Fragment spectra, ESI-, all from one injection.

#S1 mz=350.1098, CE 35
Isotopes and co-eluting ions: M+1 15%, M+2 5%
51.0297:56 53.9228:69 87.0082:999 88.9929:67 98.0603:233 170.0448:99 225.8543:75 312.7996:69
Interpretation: C13H20NO10-; most likely C13H21NO10 as [M-H]-. No structure assigned. Likely class: Organooxygen compounds. (p = 0.93). RT = 4.6 min.
Candidates for C13H21NO10 [M-H]-, with the chance of each: N-Acetyl-9-O-acetylneuraminic acid, CC(=O)NC1C(O)CC(O)(C(=O)O)OC1C(O)C(O)COC(C)=O, p=0.47 | 7-O-Acetyl-N-acetylneuraminic acid, CC(=O)NC1C(O)CC(O)(C(=O)O)OC1C(OC(C)=O)C(O)CO, p=0.10 | CC(=O)NC(C(O)CC(=O)C(=O)O)C(O)C(O)C(O)COC(C)=O, p=0.05 | CC(=O)NC1C(O)CC(O)(C(=O)O)OC1C(O)C(CO)OC(C)=O, p=0.04 | CC(=O)NC1C(OC(C)=O)CC(O)(C(=O)O)OC1C(O)C(O)CO, p=0.03 | not listed, p=0.31
Peak formulas, by exact mass: m/z 170.0448 C7H8NO4- loss of C6H12O6 | m/z 98.0603 C5H8NO- | m/z 87.0082 C3H3O3-

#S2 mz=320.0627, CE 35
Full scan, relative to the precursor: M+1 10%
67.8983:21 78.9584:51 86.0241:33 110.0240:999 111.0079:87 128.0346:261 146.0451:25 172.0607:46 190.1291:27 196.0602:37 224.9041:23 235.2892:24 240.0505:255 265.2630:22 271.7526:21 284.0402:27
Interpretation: C11H14NO10-; most likely C11H15NO10 as [M-H]-. No structure assigned. Likely class: Carboxylic acids and derivatives. (p = 0.99). RT = 4.6 min.
Candidates for C11H15NO10 [M-H]-, with the chance of each: O=C(O)CCC(NC(=O)CC(O)(CC(=O)O)C(=O)O)C(=O)O, p=0.47 | O=C(O)CCC(NC(=O)C(O)(CC(=O)O)CC(=O)O)C(=O)O, p=0.30 | not listed, p=0.23
Peak formulas, by exact mass: m/z 240.0505 C10H10NO6- loss of CH4O4 | m/z 172.0607 C7H10NO4- loss of C4H4O6 | m/z 128.0346 C5H6NO3- loss of C6H8O7 | m/z 111.0079 C5H3O3- | m/z 110.0240 C5H4NO2-

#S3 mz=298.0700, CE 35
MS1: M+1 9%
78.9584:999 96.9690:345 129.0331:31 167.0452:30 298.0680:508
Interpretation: C9H17NO8P-; most likely C9H18NO8P as [M-H]-. No structure assigned. (p = 0.91). RT = 4.6 min.
Candidates for C9H18NO8P [M-H]-, with the chance of each: Phosphopantothenic acid, CC(C)(COP(=O)(O)O)C(O)C(=O)NCCC(=O)O, p=0.41 | CC(NC(=O)C(O)C(C)(C)COP(=O)(O)O)C(=O)O, p=0.08 | not listed, p=0.51
Peak formulas, by exact mass: m/z 298.0680 C9H17NO8P- precursor | m/z 96.9690 H2O4P- | m/z 78.9584 O3P-

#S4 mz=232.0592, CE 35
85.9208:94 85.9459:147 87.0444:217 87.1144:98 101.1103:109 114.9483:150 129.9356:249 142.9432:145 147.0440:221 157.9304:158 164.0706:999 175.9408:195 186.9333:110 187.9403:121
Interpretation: [M-H+HCOONa]- of C9H11NO2: Phenylalanine, NC(Cc1ccccc1)C(=O)O. This ion alone may not settle the call. (p = 0.90). RT = 4.6 min.
Peak formulas, by exact mass: m/z 164.0706 C9H10NO2- loss of CHNaO2 | m/z 147.0440 C9H7O2- (piece *C(Cc1ccccc1)C(=O)O) | m/z 87.0444 C4H7O2- loss of C6H4NNaO2

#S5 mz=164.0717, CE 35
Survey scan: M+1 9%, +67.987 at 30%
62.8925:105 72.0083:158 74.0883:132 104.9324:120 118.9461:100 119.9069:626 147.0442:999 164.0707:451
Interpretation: [M-H]- of C9H11NO2: Phenylalanine, NC(Cc1ccccc1)C(=O)O. Likely class: Carboxylic acids and derivatives. (p = 0.96). RT = 4.7 min.
Candidates for C9H11NO2 [M-H]-, with the chance of each: Phenylalanine, NC(Cc1ccccc1)C(=O)O, p=0.96 | not listed, p=0.04
Peak formulas, by exact mass: m/z 164.0707 C9H10NO2- precursor | m/z 147.0442 C9H7O2- loss of NH3 | m/z 72.0083 C2H2NO2- loss of C7H8

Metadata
Source: Homo sapiens
Acquired on: Thermo Fusion Tribrid Orbitrap
Sample: treatment: before FMT-AID; material: colon biopsy; clinical group: ulcerative colitis; sample source: Biopsy; factor: Pre-FMT; chromatography: Reversed phase; ACQUITY UPLC CSH C18 (100 x 1 mm, 1.7 um)
Dataset: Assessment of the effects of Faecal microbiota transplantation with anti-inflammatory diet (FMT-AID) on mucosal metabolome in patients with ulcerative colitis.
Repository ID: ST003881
